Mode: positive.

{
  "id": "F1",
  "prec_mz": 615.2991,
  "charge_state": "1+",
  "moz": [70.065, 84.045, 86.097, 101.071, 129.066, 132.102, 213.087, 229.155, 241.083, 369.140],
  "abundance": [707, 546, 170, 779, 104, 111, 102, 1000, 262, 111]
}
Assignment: Ion C26H43N6O11+, likely [M+H]+ of C26H42N6O11; structure open. Confidence 0.92. RT 2.0 min.

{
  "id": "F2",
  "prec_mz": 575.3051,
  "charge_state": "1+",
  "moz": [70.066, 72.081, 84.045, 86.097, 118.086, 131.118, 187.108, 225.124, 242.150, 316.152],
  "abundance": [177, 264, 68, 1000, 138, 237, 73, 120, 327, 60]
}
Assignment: Main product ions: 242.150 C11H20N3O3+, 86.097 C5H12N+, 72.081 C4H10N+. Ion C24H43N6O10+, likely [M+H]+ of C24H42N6O10; structure open. Confidence 0.91. RT 2.1 min.

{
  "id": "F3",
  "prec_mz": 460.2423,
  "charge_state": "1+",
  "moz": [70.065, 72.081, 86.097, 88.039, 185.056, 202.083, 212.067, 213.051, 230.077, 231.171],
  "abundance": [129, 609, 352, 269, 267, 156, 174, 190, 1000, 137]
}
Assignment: Ion C19H34N5O8+, likely [M+H]+ of C19H33N5O8; structure open. Confidence 0.97. RT 2.1 min.

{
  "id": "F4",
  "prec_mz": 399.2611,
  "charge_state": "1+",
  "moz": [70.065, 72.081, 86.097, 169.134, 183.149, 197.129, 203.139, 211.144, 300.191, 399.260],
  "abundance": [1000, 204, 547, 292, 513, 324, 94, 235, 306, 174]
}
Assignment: Ion C19H35N4O5+, likely [M+H]+ of C19H34N4O5; structure open. Likely class: Polypeptides. Confidence 0.99. RT 2.1 min.

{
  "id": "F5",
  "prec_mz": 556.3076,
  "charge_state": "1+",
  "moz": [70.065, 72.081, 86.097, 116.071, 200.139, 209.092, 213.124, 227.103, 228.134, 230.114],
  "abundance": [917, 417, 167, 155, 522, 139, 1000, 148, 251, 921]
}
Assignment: Ion C24H42N7O8+, likely [M+H]+ of C24H41N7O8; structure open. Confidence 0.98. RT 2.2 min.

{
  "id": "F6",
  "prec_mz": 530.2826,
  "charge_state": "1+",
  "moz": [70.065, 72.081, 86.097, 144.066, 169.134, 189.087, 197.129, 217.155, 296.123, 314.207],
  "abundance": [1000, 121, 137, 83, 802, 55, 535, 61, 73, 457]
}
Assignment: Ion C23H40N5O9+, likely [M+H]+ of C23H39N5O9; structure open. Likely class: Polypeptides. Confidence 0.95. RT 2.3 min.

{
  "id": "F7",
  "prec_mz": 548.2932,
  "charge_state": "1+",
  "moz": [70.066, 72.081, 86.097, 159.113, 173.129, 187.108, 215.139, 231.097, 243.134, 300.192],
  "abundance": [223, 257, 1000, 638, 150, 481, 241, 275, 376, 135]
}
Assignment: Ion C23H42N5O10+, likely [M+H]+ of C23H41N5O10; structure open. Likely class: Carboxylic acids and derivatives. Confidence 0.92. RT 2.3 min.
Ranked candidates for C23H41N5O10 [M+H]+: CC(C)CC(NC(=O)C(NC(=O)C(N)CO)C(C)C)C(=O)NC(CCC(=O)O)C(=O)NC(C(=O)O)C(C)O (in silico), p=14%; not listed, p=86%

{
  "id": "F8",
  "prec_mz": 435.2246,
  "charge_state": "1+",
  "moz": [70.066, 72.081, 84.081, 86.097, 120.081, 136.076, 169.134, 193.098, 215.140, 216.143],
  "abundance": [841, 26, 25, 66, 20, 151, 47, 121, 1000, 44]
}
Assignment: Ion C21H31N4O6+, likely [M+H]+ of C21H30N4O6; structure open. Confidence 1.00. RT 2.3 min.
Ranked candidates for C21H30N4O6 [M+H]+: CC(C)C(NC(=O)C1CCCN1C(=O)C(Cc1ccc(O)cc1)NC(=O)CN)C(=O)O (in silico), p=21%; not listed, p=79%

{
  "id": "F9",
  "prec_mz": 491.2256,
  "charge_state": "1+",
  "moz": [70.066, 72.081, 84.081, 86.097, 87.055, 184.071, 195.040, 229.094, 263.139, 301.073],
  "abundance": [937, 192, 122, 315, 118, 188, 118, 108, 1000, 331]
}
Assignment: Fragments: 263.139 C14H19N2O3+, 184.071 C7H10N3O3+, 86.097 C5H12N+, 84.081 C5H10N+, 72.081 C4H10N+, 70.066 C4H8N+. Ion C22H31N6O7+, likely [M+H]+ of C22H30N6O7; structure open. Likely class: Polypeptides. Confidence 0.91. RT 2.4 min.
Ranked candidates for C22H30N6O7 [M+H]+: NC(=O)CC(N)C(=O)NC(CC(N)=O)C(=O)N1CCCC1C(=O)NC(Cc1ccccc1)C(=O)O (in silico), p=21%; not listed, p=79%

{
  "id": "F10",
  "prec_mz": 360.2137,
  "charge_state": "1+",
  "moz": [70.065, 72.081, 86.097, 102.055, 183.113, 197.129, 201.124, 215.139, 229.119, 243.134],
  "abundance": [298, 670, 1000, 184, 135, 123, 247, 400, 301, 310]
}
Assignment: Ion C16H30N3O6+, likely [M+H]+ of C16H29N3O6; structure open. Confidence 0.99. RT 2.4 min.
Ranked candidates for C16H29N3O6 [M+H]+: Ile-Glu-Val, CCC(C)C(N)C(=O)NC(CCC(=O)O)C(=O)NC(C(=O)O)C(C)C, p=43%; Leu-Glu-Val, CC(C)CC(N)C(=O)NC(CCC(=O)O)C(=O)NC(C(=O)O)C(C)C, p=9%; not listed, p=48%

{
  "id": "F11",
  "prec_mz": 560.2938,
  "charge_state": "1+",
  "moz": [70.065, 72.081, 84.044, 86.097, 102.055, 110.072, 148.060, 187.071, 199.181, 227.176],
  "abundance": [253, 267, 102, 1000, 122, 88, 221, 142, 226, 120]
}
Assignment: Ion C24H42N5O10+, likely [M+H]+ of C24H41N5O10; structure open. Confidence 0.97. RT 2.4 min.

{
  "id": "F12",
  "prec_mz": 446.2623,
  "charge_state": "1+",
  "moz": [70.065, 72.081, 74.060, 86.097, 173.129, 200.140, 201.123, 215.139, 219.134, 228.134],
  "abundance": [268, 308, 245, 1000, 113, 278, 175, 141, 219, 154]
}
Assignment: Fragment formulas: 200.140 C9H18N3O2+, 86.097 C5H12N+, 72.081 C4H10N+, 70.065 C4H8N+. Ion C19H36N5O7+, likely [M+H]+ of C19H35N5O7; structure open. Confidence 0.91. RT 2.5 min.

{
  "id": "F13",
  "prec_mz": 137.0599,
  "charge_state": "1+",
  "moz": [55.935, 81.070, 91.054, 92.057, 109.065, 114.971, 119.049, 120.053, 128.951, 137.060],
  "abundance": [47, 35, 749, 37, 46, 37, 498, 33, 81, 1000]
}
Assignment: The precursor loses H2O (water) to 119.049, CH2O2 (formic acid (or H2O + CO)) to 91.054. Diagnostic: 91.054 benzyl/tropylium. C8H8O2, seen as [M+H]+. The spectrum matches Phenylacetic acid, O=C(O)Cc1ccccc1 (MSI level 2). Isomers are not excluded. Compound class: Benzenoids / Benzene and substituted derivatives. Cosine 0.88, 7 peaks. RT 2.5 min.

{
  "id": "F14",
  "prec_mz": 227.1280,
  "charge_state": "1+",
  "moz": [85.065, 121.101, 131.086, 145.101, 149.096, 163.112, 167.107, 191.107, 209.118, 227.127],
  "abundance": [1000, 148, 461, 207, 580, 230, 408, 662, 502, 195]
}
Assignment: Formula C12H18O4, ion [M+H]+. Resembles 12-hydroxyjasmonic acid (O=C(O)CC1CCC(=O)C1CC=CCCO) but not peak for peak; possibly an isomer. RT 2.5 min.

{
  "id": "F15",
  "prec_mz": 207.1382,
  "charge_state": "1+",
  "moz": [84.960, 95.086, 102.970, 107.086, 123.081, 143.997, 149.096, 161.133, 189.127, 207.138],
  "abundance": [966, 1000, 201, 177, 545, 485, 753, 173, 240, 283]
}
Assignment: Composition C13H19O2+; not identified further. Confidence 0.98. RT 2.5 min.

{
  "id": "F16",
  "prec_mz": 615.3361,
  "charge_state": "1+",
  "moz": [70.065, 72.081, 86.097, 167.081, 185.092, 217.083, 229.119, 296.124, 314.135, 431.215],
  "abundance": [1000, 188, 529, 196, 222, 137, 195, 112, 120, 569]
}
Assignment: Ion C27H47N6O10+, likely [M+H]+ of C27H46N6O10; structure open. Confidence 0.92. RT 2.6 min.

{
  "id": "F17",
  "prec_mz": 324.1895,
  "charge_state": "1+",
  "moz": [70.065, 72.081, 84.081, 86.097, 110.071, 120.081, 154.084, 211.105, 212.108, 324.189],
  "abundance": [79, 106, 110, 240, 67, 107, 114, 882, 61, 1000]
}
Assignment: Ion C14H27N3NaO4+, likely [M+Na]+ of C14H27N3O4; structure open. Confidence 0.96. RT 2.7 min.

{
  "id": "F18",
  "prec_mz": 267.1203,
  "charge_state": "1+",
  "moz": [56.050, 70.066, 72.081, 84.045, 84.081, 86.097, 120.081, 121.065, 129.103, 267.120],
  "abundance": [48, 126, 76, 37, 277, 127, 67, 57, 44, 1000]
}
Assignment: Formula C10H14N6O3 ([M+H]+), rings plus double bonds: 7. No structure assigned. RT 2.7 min.

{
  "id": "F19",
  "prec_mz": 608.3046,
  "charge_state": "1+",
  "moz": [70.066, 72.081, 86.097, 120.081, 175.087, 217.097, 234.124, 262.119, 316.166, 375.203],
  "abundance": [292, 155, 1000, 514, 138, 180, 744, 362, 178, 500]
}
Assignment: Ion C27H42N7O9+, likely [M+H]+ of C27H41N7O9; structure open. Likely class: Polypeptides. Confidence 0.97. RT 2.7 min.

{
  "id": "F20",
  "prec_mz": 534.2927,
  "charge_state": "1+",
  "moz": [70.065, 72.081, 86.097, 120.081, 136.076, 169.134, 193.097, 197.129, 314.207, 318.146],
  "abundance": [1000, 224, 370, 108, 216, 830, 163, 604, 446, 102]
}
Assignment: Assigned ions: 197.129 C10H17N2O2+, 169.134 C9H17N2O+, 70.065 C4H8N+. Ion C26H40N5O7+, likely [M+H]+ of C26H39N5O7; structure open. Confidence 0.91. RT 2.8 min.
Ranked candidates for C26H39N5O7 [M+H]+: CC(C)C(NC(=O)C(NC(=O)C1CCCN1C(=O)C(Cc1ccc(O)cc1)NC(=O)CN)C(C)C)C(=O)O (in silico), p=19%; not listed, p=81%
